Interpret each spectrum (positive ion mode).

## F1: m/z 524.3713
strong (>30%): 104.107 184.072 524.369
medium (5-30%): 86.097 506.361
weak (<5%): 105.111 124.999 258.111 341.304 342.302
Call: Level 3: LPC 18:0 | C26H54NO7P | [M+H]+.
Peak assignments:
- 524.369 C26H55NO7P+ precursor
- 506.361 C26H53NO6P+ loss of H2O
- 184.072 C5H15NO4P+
- 104.107 C5H14NO+
- 86.097 C5H12N+

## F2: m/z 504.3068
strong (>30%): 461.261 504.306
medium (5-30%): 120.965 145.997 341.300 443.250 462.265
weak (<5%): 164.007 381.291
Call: [M+Na]+ of LPE 18:0, C23H48NO7P; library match, given at the level the spectrum supports. Branching and the place of the chain on the backbone are not determined.
Peak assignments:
- 504.306 C23H48NNaO7P+ precursor
- 461.261 C21H43NaO7P+ loss of C2H5N
- 443.250 C21H41NaO6P+ loss of C2H7NO
- 164.007 C2H8NNaO4P+
- 145.997 C2H6NNaO3P+

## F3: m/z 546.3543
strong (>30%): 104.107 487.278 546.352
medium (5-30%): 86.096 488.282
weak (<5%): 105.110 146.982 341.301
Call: C26H54NO7P, seen as [M+Na]+: LPC 18:0.
Peak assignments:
- 546.352 C26H54NNaO7P+ precursor
- 487.278 C23H45NaO7P+ loss of C3H9N
- 146.982 C2H5NaO4P+
- 104.107 C5H14NO+
- 86.096 C5H12N+

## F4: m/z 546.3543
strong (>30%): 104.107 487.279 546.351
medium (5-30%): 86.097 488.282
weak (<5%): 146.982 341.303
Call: C26H54NO7P, seen as [M+Na]+: LPC 18:0.
Peak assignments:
- 546.351 C26H54NNaO7P+ precursor
- 487.279 C23H45NaO7P+ loss of C3H9N
- 341.303 C21H41O3+
- 146.982 C2H5NaO4P+
- 104.107 C5H14NO+
- 86.097 C5H12N+

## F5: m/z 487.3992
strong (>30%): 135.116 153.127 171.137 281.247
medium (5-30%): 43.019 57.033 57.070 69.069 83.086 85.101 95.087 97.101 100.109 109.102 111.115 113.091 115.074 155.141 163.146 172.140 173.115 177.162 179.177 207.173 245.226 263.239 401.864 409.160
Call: C28H55O6+; most likely C28H54O6 as [M+H]+. No structure assigned.
Candidates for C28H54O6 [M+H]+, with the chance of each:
- CCCCCCCCC(O)C(CCCCCCCC(=O)O)OC(=O)CC(C)CCCC(C)(C)O (13%)
- CCCCCCCCC(OC(=O)CC(C)CCCC(C)(C)O)C(O)CCCCCCCC(=O)O (8%)
- other (79%)
Peak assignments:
- 281.247 C18H33O2+
- 245.226 C18H29+
- 207.173 C14H23O+
- 171.137 C10H19O2+
- 153.127 C10H17O+
- 135.116 C10H15+
- 115.074 C6H11O2+
- 109.102 C8H13+
- 97.101 C7H13+
- 85.101 C6H13+
- 83.086 C6H11+
- 69.069 C5H9+
- 57.070 C4H9+
- 57.033 C3H5O+
- 43.019 C2H3O+

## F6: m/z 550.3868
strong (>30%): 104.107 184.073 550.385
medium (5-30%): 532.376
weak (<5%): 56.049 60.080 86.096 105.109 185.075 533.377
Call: Level 3: LPC 20:1 | C28H56NO7P | [M+H]+.
Peak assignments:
- 550.385 C28H57NO7P+ precursor
- 532.376 C28H55NO6P+ loss of H2O
- 184.073 C5H15NO4P+
- 104.107 C5H14NO+
- 86.096 C5H12N+

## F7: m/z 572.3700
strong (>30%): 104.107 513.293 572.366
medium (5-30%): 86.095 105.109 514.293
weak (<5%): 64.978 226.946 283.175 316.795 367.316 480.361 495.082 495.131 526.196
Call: C28H56NNaO7P+; most likely C28H56NO7P as [M+Na]+. No structure assigned.
Peak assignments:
- 572.366 C28H56NNaO7P+ precursor
- 513.293 C25H47NaO7P+ loss of C3H9N
- 104.107 C5H14NO+
- 86.095 C5H12N+

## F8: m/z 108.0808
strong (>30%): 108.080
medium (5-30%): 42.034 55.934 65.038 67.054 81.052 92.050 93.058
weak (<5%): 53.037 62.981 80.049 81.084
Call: The ion is C7H10N+. Likely class: Pyridines and derivatives.
Peak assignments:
- 108.080 C7H10N+ precursor
- 92.050 C6H6N+ loss of CH4
- 80.049 C5H6N+ loss of C2H4
- 67.054 C5H7+ loss of C2H3N
- 65.038 C5H5+ loss of C2H5N
- 42.034 C2H4N+ loss of C5H6

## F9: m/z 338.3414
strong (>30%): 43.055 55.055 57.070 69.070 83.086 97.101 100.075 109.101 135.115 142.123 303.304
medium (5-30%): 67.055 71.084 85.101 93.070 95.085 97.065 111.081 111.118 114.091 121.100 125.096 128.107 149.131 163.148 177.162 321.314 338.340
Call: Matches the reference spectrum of FA 22:1 amide: C22H43NO, ion [M+H]+.
Peak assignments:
- 338.340 C22H44NO+ precursor
- 321.314 C22H41O+ loss of NH3
- 303.304 C22H39+ loss of H2O + NH3
- 163.148 C12H19+ loss of C10H25NO
- 142.123 C8H16NO+ loss of C14H28
- 128.107 C7H14NO+
- 125.096 C8H13O+
- 121.100 C9H13+
- 114.091 C6H12NO+
- 111.081 C7H11O+
- 109.101 C8H13+
- 100.075 C5H10NO+
- 97.101 C7H13+
- 97.065 C6H9O+
- 95.085 C7H11+
- 93.070 C7H9+
- 85.101 C6H13+
- 83.086 C6H11+
- 71.084 C5H11+
- 69.070 C5H9+
- 57.070 C4H9+
- 55.055 C4H7+

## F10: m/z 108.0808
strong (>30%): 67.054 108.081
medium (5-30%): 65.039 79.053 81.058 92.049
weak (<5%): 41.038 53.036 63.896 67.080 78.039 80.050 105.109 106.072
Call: The ion is C7H10N+. Likely class: Pyridines and derivatives.
Peak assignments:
- 108.081 C7H10N+ precursor
- 92.049 C6H6N+ loss of CH4
- 67.054 C5H7+ loss of C2H3N
- 65.039 C5H5+ loss of C2H5N
- 41.038 C3H5+ loss of C4H5N

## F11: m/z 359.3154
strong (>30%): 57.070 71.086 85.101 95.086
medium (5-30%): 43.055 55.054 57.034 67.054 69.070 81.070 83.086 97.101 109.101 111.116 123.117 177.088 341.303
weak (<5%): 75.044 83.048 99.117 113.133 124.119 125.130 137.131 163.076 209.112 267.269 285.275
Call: C21H42O4, seen as [M+H]+: MG 18:0.
Peak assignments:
- 341.303 C21H41O3+ loss of H2O
- 123.117 C9H15+
- 113.133 C8H17+
- 111.116 C8H15+
- 109.101 C8H13+
- 99.117 C7H15+
- 97.101 C7H13+
- 95.086 C7H11+
- 85.101 C6H13+
- 83.086 C6H11+
- 81.070 C6H9+
- 75.044 C3H7O2+
- 71.086 C5H11+
- 69.070 C5H9+
- 67.054 C5H7+
- 57.070 C4H9+
- 55.054 C4H7+

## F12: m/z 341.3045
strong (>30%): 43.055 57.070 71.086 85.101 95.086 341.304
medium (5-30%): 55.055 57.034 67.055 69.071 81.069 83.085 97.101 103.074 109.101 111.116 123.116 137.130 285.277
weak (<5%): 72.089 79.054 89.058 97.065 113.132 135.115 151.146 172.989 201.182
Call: The ion is C21H41O3+. Possibly an in-source product of F11.
Peak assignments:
- 341.304 C21H41O3+ precursor
- 285.277 C18H37O2+ loss of C3H4O
- 123.116 C9H15+
- 111.116 C8H15+
- 109.101 C8H13+
- 97.101 C7H13+
- 95.086 C7H11+
- 85.101 C6H13+
- 83.085 C6H11+
- 81.069 C6H9+
- 71.086 C5H11+
- 67.055 C5H7+
- 57.070 C4H9+
- 57.034 C3H5O+
- 55.055 C4H7+
- 43.055 C3H7+

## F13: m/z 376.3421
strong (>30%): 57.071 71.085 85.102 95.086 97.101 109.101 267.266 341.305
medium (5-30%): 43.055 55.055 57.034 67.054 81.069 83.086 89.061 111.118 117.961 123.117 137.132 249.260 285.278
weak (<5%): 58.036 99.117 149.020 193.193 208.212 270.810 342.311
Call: C21H42O4, [M+NH4]+: MG 18:0 or an isomer (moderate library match).
Peak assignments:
- 341.305 C21H41O3+ loss of H2O + NH3
- 285.278 C18H37O2+ loss of C3H9NO2
- 193.193 C14H25+ loss of C7H21NO4
- 137.132 C10H17+
- 123.117 C9H15+
- 109.101 C8H13+
- 99.117 C7H15+
- 97.101 C7H13+
- 95.086 C7H11+
- 85.102 C6H13+
- 83.086 C6H11+
- 81.069 C6H9+
- 71.085 C5H11+

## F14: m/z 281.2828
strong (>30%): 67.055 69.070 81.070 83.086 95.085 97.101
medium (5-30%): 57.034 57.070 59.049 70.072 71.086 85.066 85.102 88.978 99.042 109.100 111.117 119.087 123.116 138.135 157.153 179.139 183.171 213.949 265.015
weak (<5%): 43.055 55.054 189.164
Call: The ion is C19H37O+.
Peak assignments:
- 123.116 C9H15+ loss of C10H22O
- 111.117 C8H15+ loss of C11H22O
- 109.100 C8H13+ loss of C11H24O
- 97.101 C7H13+ loss of C12H24O
- 95.085 C7H11+ loss of C12H26O
- 85.102 C6H13+ loss of C13H24O
- 83.086 C6H11+ loss of C13H26O
- 81.070 C6H9+
- 71.086 C5H11+
- 69.070 C5H9+
- 67.055 C5H7+
- 59.049 C3H7O+
- 57.070 C4H9+
- 57.034 C3H5O+
- 55.054 C4H7+
- 43.055 C3H7+

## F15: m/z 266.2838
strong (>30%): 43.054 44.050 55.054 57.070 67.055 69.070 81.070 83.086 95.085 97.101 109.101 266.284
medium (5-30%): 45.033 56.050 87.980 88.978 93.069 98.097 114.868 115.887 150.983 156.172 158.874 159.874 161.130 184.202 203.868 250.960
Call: The ion is C18H36N+.
Peak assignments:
- 266.284 C18H36N+ precursor
- 109.101 C8H13+ loss of C10H23N
- 98.097 C6H12N+ loss of C12H24
- 97.101 C7H13+ loss of C11H23N
- 95.085 C7H11+ loss of C11H25N
- 93.069 C7H9+ loss of C11H27N
- 83.086 C6H11+ loss of C12H25N
- 81.070 C6H9+ loss of C12H27N
- 69.070 C5H9+ loss of C13H27N
- 67.055 C5H7+ loss of C13H29N
- 57.070 C4H9+
- 56.050 C3H6N+
- 55.054 C4H7+
- 44.050 C2H6N+
- 43.054 C3H7+

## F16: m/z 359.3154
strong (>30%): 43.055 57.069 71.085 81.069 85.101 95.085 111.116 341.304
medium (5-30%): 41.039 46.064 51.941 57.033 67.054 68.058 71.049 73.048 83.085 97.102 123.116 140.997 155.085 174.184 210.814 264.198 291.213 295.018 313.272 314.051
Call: [M+H]+ of C21H42O4. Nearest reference: MG 18:0; the fit is partial. Branching and the place of the chain on the backbone are not determined.
Peak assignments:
- 341.304 C21H41O3+ loss of H2O
- 123.116 C9H15+
- 111.116 C8H15+
- 95.085 C7H11+
- 85.101 C6H13+
- 83.085 C6H11+
- 81.069 C6H9+
- 71.085 C5H11+
- 71.049 C4H7O+
- 67.054 C5H7+
- 57.069 C4H9+
- 57.033 C3H5O+

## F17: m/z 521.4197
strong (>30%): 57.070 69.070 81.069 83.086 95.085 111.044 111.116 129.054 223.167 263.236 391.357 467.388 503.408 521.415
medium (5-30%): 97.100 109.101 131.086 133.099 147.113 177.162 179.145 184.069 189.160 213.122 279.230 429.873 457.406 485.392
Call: Ion formula probably C32H57O5+.
Peak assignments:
- 521.415 C32H57O5+ precursor
- 503.408 C32H55O4+ loss of H2O
- 467.388 C32H51O2+ loss of 3 H2O
- 391.357 C26H47O2+ loss of C6H10O3
- 279.230 C18H31O2+
- 263.236 C18H31O+
- 223.167 C14H23O2+
- 131.086 C10H11+
- 129.054 C6H9O3+
- 111.116 C8H15+
- 111.044 C6H7O2+
- 109.101 C8H13+
- 97.100 C7H13+
- 95.085 C7H11+
- 83.086 C6H11+
- 81.069 C6H9+
- 69.070 C5H9+
- 57.070 C4H9+

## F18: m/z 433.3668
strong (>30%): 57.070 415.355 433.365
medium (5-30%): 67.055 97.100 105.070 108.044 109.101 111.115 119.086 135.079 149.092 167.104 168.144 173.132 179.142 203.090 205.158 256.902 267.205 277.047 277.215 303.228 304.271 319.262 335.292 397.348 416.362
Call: Ion formula probably C28H49O3+.
Peak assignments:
- 433.365 C28H49O3+ precursor
- 416.362 C28H48O2+•
- 415.355 C28H47O2+ loss of H2O
- 397.348 C28H45O+ loss of 2 H2O
- 335.292 C22H39O2+ loss of C6H10O
- 319.262 C21H35O2+ loss of C7H14O
- 277.215 C18H29O2+ loss of C10H20O
- 205.158 C14H21O+
- 179.142 C12H19O+
- 173.132 C13H17+
- 135.079 C9H11O+
- 119.086 C9H11+
- 109.101 C8H13+
- 105.070 C8H9+
- 97.100 C7H13+
- 57.070 C4H9+

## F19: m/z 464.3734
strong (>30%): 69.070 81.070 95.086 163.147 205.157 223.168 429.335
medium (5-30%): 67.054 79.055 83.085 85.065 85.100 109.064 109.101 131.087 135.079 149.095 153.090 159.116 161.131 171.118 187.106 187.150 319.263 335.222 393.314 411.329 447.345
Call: Ion formula probably C28H50NO4+.
Peak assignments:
- 447.345 C28H47O4+ loss of NH3
- 429.335 C28H45O3+ loss of H2O + NH3
- 393.314 C28H41O+ loss of H9NO3
- 335.222 C20H31O4+ loss of C8H19N
- 319.263 C21H35O2+ loss of C7H15NO2
- 223.168 C14H23O2+
- 205.157 C14H21O+
- 171.118 C13H15+
- 163.147 C12H19+
- 161.131 C12H17+
- 159.116 C12H15+
- 153.090 C9H13O2+
- 149.095 C10H13O+
- 135.079 C9H11O+
- 109.101 C8H13+
- 109.064 C7H9O+
- 95.086 C7H11+
- 85.065 C5H9O+
- 83.085 C6H11+
- 81.070 C6H9+
- 79.055 C6H7+
- 69.070 C5H9+
- 67.054 C5H7+

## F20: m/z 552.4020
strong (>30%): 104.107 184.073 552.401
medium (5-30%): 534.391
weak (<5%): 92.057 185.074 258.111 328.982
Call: Lipid: LPC 20:0 (C28H58NO7P, [M+H]+).
Peak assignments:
- 552.401 C28H59NO7P+ precursor
- 534.391 C28H57NO6P+ loss of H2O
- 184.073 C5H15NO4P+
- 104.107 C5H14NO+

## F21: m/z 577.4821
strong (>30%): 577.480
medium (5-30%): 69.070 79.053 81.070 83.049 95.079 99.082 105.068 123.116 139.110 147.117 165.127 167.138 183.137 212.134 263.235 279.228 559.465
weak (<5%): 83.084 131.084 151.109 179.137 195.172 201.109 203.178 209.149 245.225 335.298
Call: The ion is C36H65O5+.
Peak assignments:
- 577.480 C36H65O5+ precursor
- 263.235 C18H31O+
- 245.225 C18H29+
- 203.178 C15H23+
- 183.137 C11H19O2+
- 165.127 C11H17O+
- 147.117 C11H15+
- 123.116 C9H15+
- 83.084 C6H11+
- 83.049 C5H7O+
- 81.070 C6H9+
- 79.053 C6H7+
- 69.070 C5H9+

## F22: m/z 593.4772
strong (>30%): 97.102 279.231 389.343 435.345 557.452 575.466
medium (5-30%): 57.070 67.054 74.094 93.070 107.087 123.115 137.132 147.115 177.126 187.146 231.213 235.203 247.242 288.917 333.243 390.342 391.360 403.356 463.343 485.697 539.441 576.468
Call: The ion is C36H65O6+.
Peak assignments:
- 575.466 C36H63O5+ loss of H2O
- 557.452 C36H61O4+ loss of 2 H2O
- 539.441 C36H59O3+ loss of 3 H2O
- 463.343 C28H47O5+ loss of C8H18O
- 435.345 C27H47O4+ loss of C9H18O2
- 403.356 C27H47O2+ loss of C9H18O4
- 333.243 C21H33O3+
- 279.231 C18H31O2+
- 247.242 C18H31+
- 137.132 C10H17+
- 93.070 C7H9+
- 67.054 C5H7+
- 57.070 C4H9+

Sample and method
Organism: Homo sapiens
Instrument: 6545 Q-TOF LC/MS
Project: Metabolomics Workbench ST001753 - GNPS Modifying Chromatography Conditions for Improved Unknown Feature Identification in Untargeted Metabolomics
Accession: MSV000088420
